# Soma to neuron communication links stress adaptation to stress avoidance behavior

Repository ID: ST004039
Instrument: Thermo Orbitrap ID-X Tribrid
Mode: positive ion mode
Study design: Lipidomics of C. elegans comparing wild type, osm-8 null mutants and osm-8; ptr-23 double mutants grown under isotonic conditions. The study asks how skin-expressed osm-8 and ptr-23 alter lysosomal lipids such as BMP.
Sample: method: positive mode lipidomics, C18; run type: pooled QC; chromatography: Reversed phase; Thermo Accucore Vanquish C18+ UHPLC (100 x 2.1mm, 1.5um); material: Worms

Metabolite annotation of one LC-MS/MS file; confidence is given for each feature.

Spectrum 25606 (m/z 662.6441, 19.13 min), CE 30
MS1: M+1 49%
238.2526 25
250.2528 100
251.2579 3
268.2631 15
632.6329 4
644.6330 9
Ion C43H84NO3+, likely [M+H]+ of C43H83NO3; structure open. Likely class: Sphingolipids. Estimated probability 0.99.
Peak formulas, by exact mass: m/z 238.2526 C16H32N+; m/z 250.2528 C17H32N+; m/z 268.2631 C17H34NO+; m/z 644.6330 C43H82NO2+ (loss of H2O)

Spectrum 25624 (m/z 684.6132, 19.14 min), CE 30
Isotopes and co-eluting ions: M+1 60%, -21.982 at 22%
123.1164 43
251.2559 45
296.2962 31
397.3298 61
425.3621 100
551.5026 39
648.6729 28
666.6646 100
triacylglycerol; TG 38:0; C41H78O6; [M+NH4]+.
Peak formulas, by exact mass: m/z 123.1164 C9H15+; m/z 397.3298 C24H45O4+; m/z 425.3621 C26H49O4+; m/z 551.5026 C35H67O4+

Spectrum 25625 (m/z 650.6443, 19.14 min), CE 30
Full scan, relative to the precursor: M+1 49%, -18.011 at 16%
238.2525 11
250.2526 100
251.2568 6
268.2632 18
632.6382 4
Ion C42H84NO3+, likely [M+H]+ of C42H83NO3; structure open. Estimated probability 0.99.
Peak formulas, by exact mass: m/z 238.2525 C16H32N+; m/z 250.2526 C17H32N+; m/z 268.2632 C17H34NO+

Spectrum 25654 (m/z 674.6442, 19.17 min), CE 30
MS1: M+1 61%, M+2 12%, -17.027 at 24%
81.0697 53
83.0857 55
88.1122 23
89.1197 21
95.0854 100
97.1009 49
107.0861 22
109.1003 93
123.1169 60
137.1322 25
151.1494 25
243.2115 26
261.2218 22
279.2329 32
Composition C44H84NO3+; not identified further. Estimated probability 0.97.
Peak formulas, by exact mass: m/z 81.0697 C6H9+; m/z 83.0857 C6H11+; m/z 95.0854 C7H11+; m/z 97.1009 C7H13+; m/z 107.0861 C8H11+; m/z 109.1003 C8H13+; m/z 123.1169 C9H15+; m/z 137.1322 C10H17+

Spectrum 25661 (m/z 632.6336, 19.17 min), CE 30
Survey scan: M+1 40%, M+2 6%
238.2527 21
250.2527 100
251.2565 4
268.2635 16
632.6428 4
Composition C42H82NO2+; not identified further. Estimated probability 1.00.
Peak formulas, by exact mass: m/z 238.2527 C16H32N+; m/z 250.2527 C17H32N+; m/z 268.2635 C17H34NO+

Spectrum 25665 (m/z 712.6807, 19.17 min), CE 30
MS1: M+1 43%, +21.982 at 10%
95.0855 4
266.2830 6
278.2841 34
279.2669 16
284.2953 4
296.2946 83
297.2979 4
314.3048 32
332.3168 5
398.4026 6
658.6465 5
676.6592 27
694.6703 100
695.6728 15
Ion C44H90NO5+, likely [M+H]+ of C44H89NO5; structure open. Estimated probability 0.99.
Peak formulas, by exact mass: m/z 95.0855 C7H11+; m/z 266.2830 C18H36N+; m/z 278.2841 C19H36N+; m/z 279.2669 C19H35O+; m/z 296.2946 C19H38NO+; m/z 314.3048 C19H40NO2+; m/z 658.6465 C44H84NO2+ (loss of 3 H2O); m/z 676.6592 C44H86NO3+ (loss of 2 H2O); m/z 694.6703 C44H88NO4+ (loss of H2O)

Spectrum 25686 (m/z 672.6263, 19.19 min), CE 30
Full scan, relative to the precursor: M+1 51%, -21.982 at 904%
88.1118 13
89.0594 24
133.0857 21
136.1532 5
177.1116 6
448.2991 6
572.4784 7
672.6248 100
[M+Na]+ of Cer 42:1;O2, C42H83NO3. Another ion of the same compound would help confirm this. Estimated probability 0.90.
Peak formulas, by exact mass: m/z 88.1118 C5H14N+; m/z 672.6248 C42H83NNaO3+ (precursor)

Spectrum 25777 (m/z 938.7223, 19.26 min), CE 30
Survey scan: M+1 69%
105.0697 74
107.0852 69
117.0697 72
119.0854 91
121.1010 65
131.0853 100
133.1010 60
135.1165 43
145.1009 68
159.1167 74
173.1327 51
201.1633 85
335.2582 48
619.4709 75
Ion C61H96NO6+, likely [M+NH4]+ of C61H92O6; structure open. Estimated probability 1.00.
Peak formulas, by exact mass: m/z 105.0697 C8H9+; m/z 107.0852 C8H11+; m/z 117.0697 C9H9+; m/z 119.0854 C9H11+; m/z 121.1010 C9H13+; m/z 131.0853 C10H11+; m/z 133.1010 C10H13+; m/z 135.1165 C10H15+; m/z 145.1009 C11H13+; m/z 159.1167 C12H15+; m/z 173.1327 C13H17+; m/z 201.1633 C15H21+; m/z 335.2582 C21H35O3+; m/z 619.4709 C41H63O4+
